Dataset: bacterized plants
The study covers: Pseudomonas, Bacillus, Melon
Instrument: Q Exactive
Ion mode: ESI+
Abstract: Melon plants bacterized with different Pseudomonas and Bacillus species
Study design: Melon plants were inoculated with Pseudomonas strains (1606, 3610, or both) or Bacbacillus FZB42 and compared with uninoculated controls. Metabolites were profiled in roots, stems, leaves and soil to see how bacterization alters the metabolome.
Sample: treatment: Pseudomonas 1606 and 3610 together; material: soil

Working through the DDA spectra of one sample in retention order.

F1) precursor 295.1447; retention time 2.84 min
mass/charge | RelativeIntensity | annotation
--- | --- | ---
95.060 | 1138 | C5H7N2+
160.076 | 729 | C10H10NO+
186.078 | 318 | 
187.087 | 10000 | C11H11N2O+
201.102 | 2408 | C12H13N2O+ loss of C6H6O
295.144 | 5435 | precursor
-> C18H19N2O2+; most likely C18H18N2O2 as [M+H]+. No structure assigned.
Structure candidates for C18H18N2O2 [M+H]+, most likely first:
- COc1ccc(Cc2nc[nH]c2Cc2ccc(O)cc2)cc1 (in silico), p=0.12
- COc1ccc(C(Cc2ccc(O)cc2)c2cnc[nH]2)cc1 (in silico), p=0.03
- something else, p=0.85

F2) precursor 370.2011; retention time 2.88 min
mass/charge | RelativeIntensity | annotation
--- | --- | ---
251.107 | 274 | 
279.102 | 1237 | 
294.125 | 10000 | C19H18O3+•
295.095 | 1079 | 
310.120 | 4595 | C19H18O4+•
325.144 | 5342 | C20H21O4+ loss of C2H7N
335.150 | 634 | 
370.201 | 5527 | precursor
-> C22H28NO4+; most likely C22H28NO4 as [M]+. No structure assigned.
Structure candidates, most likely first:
- COc1cc2ccc3c(CCN(C)C)cc(OC)c(OC)c3c2cc1OC as [M+H]+, p=0.18
- N-Methylglaucine, COc1cc2c(cc1OC)-c1c(OC)c(OC)cc3c1C(C2)[N+](C)(C)CC3 as [M]+, p=0.16
- O,O'-Dimethylmagnoflorine, COc1ccc2c(c1OC)-c1c(OC)c(OC)cc3c1C(C2)[N+](C)(C)CC3 as [M]+, p=0.13
- something else, p=0.53

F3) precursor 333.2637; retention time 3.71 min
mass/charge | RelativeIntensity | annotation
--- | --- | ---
79.054 | 918 | C6H7+
81.070 | 6372 | C6H9+
83.086 | 1111 | C6H11+
93.070 | 1743 | C7H9+
95.086 | 6992 | C7H11+
97.101 | 941 | C7H13+
107.086 | 1416 | C8H11+
109.101 | 4355 | C8H13+
119.086 | 804 | C9H11+
121.101 | 2211 | C9H13+
123.117 | 1991 | C9H15+
133.101 | 1260 | C10H13+
135.117 | 2144 | C10H15+
137.133 | 1071 | C10H17+
145.101 | 857 | C11H13+
147.117 | 1501 | C11H15+
161.132 | 1400 | C12H17+
173.133 | 881 | C13H17+
243.211 | 1455 | C18H27+ loss of H10O5
261.221 | 3662 | C18H29O+ loss of H8O4
279.232 | 10000 | C18H31O2+ loss of 3 H2O
297.242 | 916 | C18H33O3+ loss of 2 H2O
-> C18H37O5+; most likely C18H36O5 as [M+H]+. No structure assigned. Likely class: Fatty Acyls.

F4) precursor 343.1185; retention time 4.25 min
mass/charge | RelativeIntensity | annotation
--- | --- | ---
81.070 | 317 | C6H9+
93.070 | 133 | C7H9+
95.086 | 366 | C7H11+
109.101 | 298 | C8H13+
121.101 | 349 | C9H13+
133.101 | 142 | C10H13+
145.101 | 124 | 
149.060 | 414 | C9H9O2+
153.091 | 140 | C9H13O2+
167.107 | 141 | 
229.195 | 145 | 
240.232 | 1543 | 
257.189 | 165 | 
275.200 | 1046 | 
293.211 | 1467 | 
297.075 | 1025 | C17H13O5+ loss of C2H6O
299.091 | 2389 | C17H15O5+ loss of C2H4O
311.091 | 296 | C18H15O5+ loss of CH4O
313.070 | 1261 | C17H13O6+ loss of C2H6
327.086 | 2158 | C18H15O6+ loss of CH4
328.094 | 3218 | C18H16O6+•
343.118 | 10000 | precursor
-> C19H19O6+; most likely C19H18O6 as [M+H]+. No structure assigned. Likely class: Flavonoids.

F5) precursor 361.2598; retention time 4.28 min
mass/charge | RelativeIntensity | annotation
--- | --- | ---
81.070 | 3472 | C6H9+
93.070 | 963 | C7H9+
95.086 | 2705 | C7H11+
105.070 | 1000 | C8H9+
107.085 | 2495 | C8H11+
109.101 | 2534 | C8H13+
121.101 | 3306 | C9H13+
133.101 | 1676 | C10H13+
135.117 | 870 | C10H15+
139.112 | 868 | C9H15O+
145.101 | 1761 | C11H13+
147.117 | 944 | C11H15+
149.096 | 1698 | C10H13O+
167.107 | 1907 | C10H15O2+
173.132 | 962 | C13H17+
239.180 | 857 | 
257.190 | 2942 | C18H25O+
265.216 | 1007 | C17H29O2+ loss of C2H8O4
275.200 | 8149 | C18H27O2+ loss of CH10O4
289.217 | 1005 | C19H29O2+ loss of H8O4
293.211 | 10000 | C18H29O3+ loss of CH8O3
307.227 | 2330 | C19H31O3+ loss of 3 H2O
-> C19H37O6+; most likely C19H36O6 as [M+H]+. No structure assigned. Likely class: Fatty Acyls.

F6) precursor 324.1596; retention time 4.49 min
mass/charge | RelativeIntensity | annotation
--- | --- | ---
218.073 | 1292 | C16H10O+•
221.097 | 464 | C16H13O+
233.096 | 10000 | C17H13O+ loss of C3H9NO2
234.104 | 876 | 
235.075 | 511 | C16H11O2+ loss of C4H11NO
250.098 | 1622 | C17H14O2+•
250.123 | 3276 | C17H16NO+ loss of C3H6O2
265.122 | 2842 | C18H17O2+ loss of C2H5NO
292.133 | 384 | 
324.159 | 449 | precursor
-> C20H22NO3+; most likely C20H21NO3 as [M+H]+. No structure assigned.
Structure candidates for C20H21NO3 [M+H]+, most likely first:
- N-Acetylnornuciferine, COc1cc2c3c(c1OC)-c1ccccc1CC3N(C(C)=O)CC2, p=0.36
- N-[2-(3,4-dimethoxyphenanthren-1-yl)ethyl]acetamide, COc1cc(CCNC(C)=O)c2ccc3ccccc3c2c1OC, p=0.04
- something else, p=0.60

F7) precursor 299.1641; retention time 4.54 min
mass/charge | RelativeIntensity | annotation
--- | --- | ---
145.101 | 251 | 
206.108 | 862 | 
207.116 | 217 | 
210.104 | 205 | 
221.133 | 6982 | C17H17+ loss of C2H6O3
223.112 | 546 | C16H15O+ loss of C3H8O2
225.127 | 1177 | C16H17O+ loss of C3H6O2
229.085 | 452 | C14H13O3+ loss of C5H10
249.127 | 10000 | C18H17O+ loss of CH6O2
249.184 | 211 | 
281.153 | 1011 | C19H21O2+ loss of H2O
299.164 | 2189 | precursor
-> The ion is C19H23O3+.

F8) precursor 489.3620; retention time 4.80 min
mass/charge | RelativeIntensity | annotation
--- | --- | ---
95.086 | 1614 | C7H11+
105.070 | 721 | C8H9+
107.086 | 2169 | C8H11+
119.085 | 3691 | C9H11+
121.101 | 1599 | C9H13+
131.086 | 1813 | C10H11+
133.101 | 2190 | C10H13+
135.117 | 1594 | C10H15+
145.101 | 1744 | C11H13+
147.117 | 5156 | C11H15+
159.117 | 1844 | C12H15+
161.133 | 830 | C12H17+
175.148 | 898 | C13H19+
177.164 | 1520 | C13H21+
187.148 | 3022 | C14H19+
189.164 | 3813 | C14H21+
201.164 | 10000 | C15H21+
205.159 | 6396 | C14H21O+
407.332 | 2155 | C29H43O+ loss of CH6O4
425.342 | 1371 | C29H45O2+ loss of CH2O2 + H2O
453.340 | 690 | 
489.357 | 4070 | precursor
-> euscaphic acid, CC1CCC2(C(=O)O)CCC3(C)C(=CCC4C5(C)CC(O)C(O)C(C)(C)C5CCC43C)C2C1(C)O or a close isomer (C30H48O5, [M+H]+). Likely class: Prenol lipids.
Structure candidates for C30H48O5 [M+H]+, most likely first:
- euscaphic acid, CC1CCC2(C(=O)O)CCC3(C)C(=CCC4C5(C)CC(O)C(O)C(C)(C)C5CCC43C)C2C1(C)O, p=0.48
- arjunic acid, CC1(C)CCC2(C(=O)O)CCC3(C)C(=CCC4C5(C)CC(O)C(O)C(C)(C)C5CCC43C)C2C1O, p=0.07
- CC(C(=O)O)C1(O)CCC2C3=CCC4C5(C)CC(O)C(O)C(C)(C)C5CCC4(C)C3(C)CCC21C, p=0.04
- CC1(C)CCC2(C(=O)O)CCC3(C)C(=CCC4C5(C)CC(O)C(O)C(C)(C)C5CCC43C)C2(O)C1, p=0.04
- something else, p=0.37

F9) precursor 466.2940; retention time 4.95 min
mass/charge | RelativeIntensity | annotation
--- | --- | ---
81.070 | 911 | C6H9+
83.086 | 878 | C6H11+
95.086 | 1720 | C7H11+
97.101 | 531 | C7H13+
107.085 | 732 | C8H11+
109.101 | 865 | C8H13+
111.117 | 476 | C8H15+
121.101 | 1525 | C9H13+
123.117 | 443 | C9H15+
135.117 | 1886 | C10H15+
145.102 | 510 | C11H13+
168.079 | 919 | C5H15NO3P+
169.942 | 360 | 
188.069 | 404 | C4H15NO5P+
242.960 | 371 | 
279.948 | 432 | 
294.280 | 436 | C19H36NO+
311.258 | 8696 | C19H35O3+
325.273 | 10000 | C20H37O3+
386.221 | 428 | 
425.262 | 469 | 
430.273 | 532 | C22H41NO5P+ loss of 2 H2O
-> lysophosphatidylethanolamine; LPE 17:1; C22H44NO7P; [M+H]+. Double-bond position and branching are not determined.

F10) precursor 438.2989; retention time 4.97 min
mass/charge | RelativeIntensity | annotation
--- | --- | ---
75.045 | 1277 | C3H7O2+
81.070 | 3157 | C6H9+
83.086 | 5127 | C6H11+
85.101 | 660 | C6H13+
93.070 | 707 | C7H9+
95.086 | 2737 | C7H11+
97.101 | 5605 | C7H13+
98.984 | 7847 | H4O4P+
107.086 | 890 | C8H11+
109.101 | 818 | C8H13+
111.117 | 2874 | C8H15+
124.016 | 656 | C2H7NO3P+
126.046 | 551 | 
133.101 | 859 | C10H13+
135.117 | 1218 | C10H15+
142.026 | 839 | C2H9NO4P+
155.010 | 3660 | C3H8O5P+
173.021 | 10000 | C3H10O6P+
225.222 | 587 | C15H29O+
235.118 | 648 | 
395.258 | 4636 | C19H40O6P+ loss of C2H5N
403.237 | 669 | 
-> The ion is C21H45NO6P+. Likely class: Glycerophospholipids.

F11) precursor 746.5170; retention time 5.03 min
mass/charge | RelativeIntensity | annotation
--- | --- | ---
86.097 | 9473 | C5H12N+
136.076 | 5039 | C8H10NO+
184.074 | 6553 | C5H15NO4P+
199.181 | 6206 | 
213.160 | 2708 | 
227.176 | 10000 | 
235.144 | 4189 | 
249.160 | 2139 | C12H26O3P+
263.139 | 5361 | C12H24O4P+
277.154 | 3823 | 
295.238 | 1884 | C15H36O3P+
303.208 | 944 | C16H32O3P+
326.246 | 1709 | 
340.261 | 2830 | C16H39NO4P+
376.223 | 5239 | C18H35NO5P+
439.328 | 1068 | 
444.285 | 1013 | 
489.304 | 4304 | 
557.370 | 1901 | 
602.389 | 6924 | 
687.483 | 1205 | 
715.478 | 4280 | 
-> The ion is best explained as C43H73NO7P+.

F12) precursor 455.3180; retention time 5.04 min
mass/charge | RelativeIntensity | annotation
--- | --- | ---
81.070 | 2632 | C6H9+
83.086 | 1809 | C6H11+
93.070 | 2603 | C7H9+
95.086 | 3259 | C7H11+
97.101 | 3804 | C7H13+
103.039 | 10000 | C4H7O3+
107.085 | 3616 | C8H11+
109.101 | 2739 | C8H13+
119.086 | 2959 | C9H11+
121.102 | 4268 | C9H13+
133.101 | 2500 | C10H13+
135.117 | 2413 | C10H15+
147.117 | 2097 | C11H15+
159.117 | 2046 | C12H15+
173.133 | 2157 | C13H17+
243.139 | 1964 | C16H19O2+
261.149 | 3096 | C16H21O3+
309.185 | 1990 | C21H25O2+
314.275 | 2037 | 
341.211 | 4600 | C22H29O3+
353.211 | 4346 | C23H29O3+
437.310 | 5547 | 
-> The ion is C29H43O4+.

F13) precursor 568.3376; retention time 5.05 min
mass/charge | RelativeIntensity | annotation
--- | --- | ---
81.070 | 493 | C6H9+
86.097 | 2332 | C5H12N+
104.107 | 7642 | C5H14NO+
108.857 | 467 | 
118.140 | 452 | 
119.085 | 598 | C9H11+
184.074 | 10000 | C5H15NO4P+
313.167 | 569 | 
525.040 | 583 | 
-> Fragments are those of a lysophosphatidylcholine. Mass fits LPC 22:6, C30H50NO7P, as [M+H]+.

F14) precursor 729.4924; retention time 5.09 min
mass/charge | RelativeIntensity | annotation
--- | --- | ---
86.097 | 9209 | C5H12N+
136.076 | 5391 | C8H10NO+
154.159 | 1818 | C10H20N+
199.181 | 7026 | C11H23N2O+
204.139 | 1102 | C13H18NO+
227.176 | 10000 | C12H23N2O2+
249.160 | 7715 | C14H21N2O2+
267.243 | 2668 | C16H31N2O+
277.155 | 7817 | C15H21N2O3+
295.238 | 2405 | C17H31N2O2+
317.222 | 2330 | C19H29N2O2+
340.260 | 4387 | C18H34N3O3+
345.217 | 2157 | C20H29N2O3+
390.239 | 5640 | C21H32N3O4+
408.323 | 1287 | C23H42N3O3+
453.344 | 1163 | C24H45N4O4+
458.303 | 2037 | C26H40N3O4+
475.329 | 1652 | C26H43N4O4+
503.323 | 4314 | C27H43N4O5+
571.387 | 2238 | 
588.412 | 1660 | C32H54N5O5+
616.408 | 3130 | 
-> C39H65N6O7+; most likely C39H64N6O7 as [M+H]+. No structure assigned. Likely class: Carboxylic acids and derivatives.

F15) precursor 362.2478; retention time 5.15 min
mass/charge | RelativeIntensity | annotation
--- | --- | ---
81.070 | 556 | C6H9+
95.086 | 561 | C7H11+
107.086 | 232 | 
121.101 | 367 | C9H13+
160.077 | 234 | 
172.076 | 8999 | C11H10NO+
177.164 | 299 | 
186.092 | 3857 | C12H12NO+
208.112 | 278 | 
212.107 | 205 | 
226.123 | 1960 | C15H16NO+
238.123 | 1492 | C16H16NO+
252.139 | 266 | 
362.248 | 10000 | precursor
-> The ion is C25H32NO+. Likely class: Prenol lipids.

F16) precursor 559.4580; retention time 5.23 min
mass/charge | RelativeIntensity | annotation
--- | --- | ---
81.070 | 5215 | C6H9+
83.086 | 3428 | C6H11+
93.070 | 1891 | C7H9+
95.086 | 6909 | C7H11+
97.101 | 4895 | C7H13+
107.086 | 2766 | C8H11+
109.101 | 3767 | C8H13+
111.117 | 2524 | C8H15+
119.086 | 2224 | C9H11+
121.101 | 5073 | C9H13+
123.117 | 2196 | C9H15+
133.101 | 3257 | C10H13+
135.117 | 5703 | C10H15+
139.112 | 1628 | C9H15O+
147.117 | 2578 | C11H15+
161.133 | 3252 | C12H17+
217.195 | 9272 | C16H25+
235.206 | 10000 | C16H27O+
253.217 | 7656 | C16H29O2+
271.226 | 3459 | C16H31O3+
487.416 | 2502 | C32H55O3+ loss of H8O4
505.425 | 1650 | C32H57O4+ loss of 3 H2O
-> C32H63O7+; most likely C32H62O7 as [M+H]+. No structure assigned.
Structure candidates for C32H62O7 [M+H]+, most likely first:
- O=C(O)CCCCCCCCC(O)CCCCCCOC(=O)CCCCCCCCC(O)CCCCCCO, p=0.17
- O=C(O)CCCCCCCCC(CCCCCCO)OC(=O)CCCCCCCCC(O)CCCCCCO, p=0.06
- something else, p=0.77

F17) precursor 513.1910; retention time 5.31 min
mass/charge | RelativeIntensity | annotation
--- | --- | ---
91.054 | 1207 | C7H7+
103.076 | 277 | 
105.034 | 581 | C7H5O+
117.091 | 262 | 
131.049 | 986 | C9H7O+
155.086 | 228 | 
183.081 | 340 | 
211.076 | 221 | 
243.102 | 2766 | C15H15O3+
255.065 | 1593 | C15H11O4+
267.066 | 259 | 
273.075 | 267 | 
313.293 | 372 | 
317.118 | 226 | 
359.128 | 10000 | C23H19O4+
-> C31H29O7+; most likely C31H28O7 as [M+H]+. No structure assigned. Likely class: Diarylheptanoids.
Structure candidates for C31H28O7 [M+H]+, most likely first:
- COc1cc(O)c(C(c2ccccc2)c2c(O)c(C)c(O)c3c2OC(c2ccccc2)CC3=O)c(O)c1C, p=0.10
- something else, p=0.90

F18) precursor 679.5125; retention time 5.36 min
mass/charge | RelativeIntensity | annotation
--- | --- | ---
83.979 | 352 | 
86.097 | 6748 | C5H12N+
89.060 | 2156 | 
95.086 | 369 | 
132.011 | 413 | 
133.086 | 573 | 
133.101 | 613 | C10H13+
153.883 | 382 | 
154.159 | 386 | 
173.134 | 438 | 
199.181 | 6665 | C11H23N2O+
206.756 | 380 | 
227.176 | 10000 | C12H23N2O2+
267.243 | 1943 | C16H31N2O+
295.238 | 2922 | C17H31N2O2+
340.260 | 6143 | C18H34N3O3+
408.321 | 1885 | C23H42N3O3+
425.348 | 1664 | C23H45N4O3+
453.343 | 3335 | C24H45N4O4+
467.253 | 390 | 
521.406 | 850 | C29H53N4O4+
566.430 | 2069 | 
-> The ion is C36H67N6O6+. Likely class: Carboxylic acids and derivatives.

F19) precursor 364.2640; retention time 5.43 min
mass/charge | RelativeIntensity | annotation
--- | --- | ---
172.076 | 10000 | C11H10NO+
240.138 | 834 | C16H18NO+
364.263 | 5747 | precursor
-> C25H34NO+; most likely C25H33NO as [M+H]+. No structure assigned. Likely class: Prenol lipids.
Structure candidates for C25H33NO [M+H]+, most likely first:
- CC(C)=CCCC(C)=CCCC(C)=CCc1c(C)[nH]c2ccccc2c1=O, p=0.46
- something else, p=0.54

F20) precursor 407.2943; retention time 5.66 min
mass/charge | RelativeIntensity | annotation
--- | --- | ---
81.070 | 820 | C6H9+
83.086 | 1066 | C6H11+
95.085 | 1385 | C7H11+
107.085 | 983 | C8H11+
109.101 | 825 | C8H13+
121.102 | 365 | C9H13+
123.116 | 537 | C9H15+
133.101 | 424 | C10H13+
135.117 | 358 | C10H15+
159.118 | 424 | C12H15+
163.148 | 385 | C12H19+
173.096 | 834 | C12H13O+
183.081 | 735 | C13H11O+
183.116 | 428 | C14H15+
199.112 | 1979 | C14H15O+
213.127 | 573 | C15H17O+
237.128 | 1785 | C17H17O+
263.143 | 424 | C19H19O+
265.158 | 1417 | C19H21O+
281.154 | 989 | C19H21O2+
389.282 | 1844 | C28H37O+ loss of H2O
407.295 | 10000 | precursor
-> The ion is C28H39O2+.
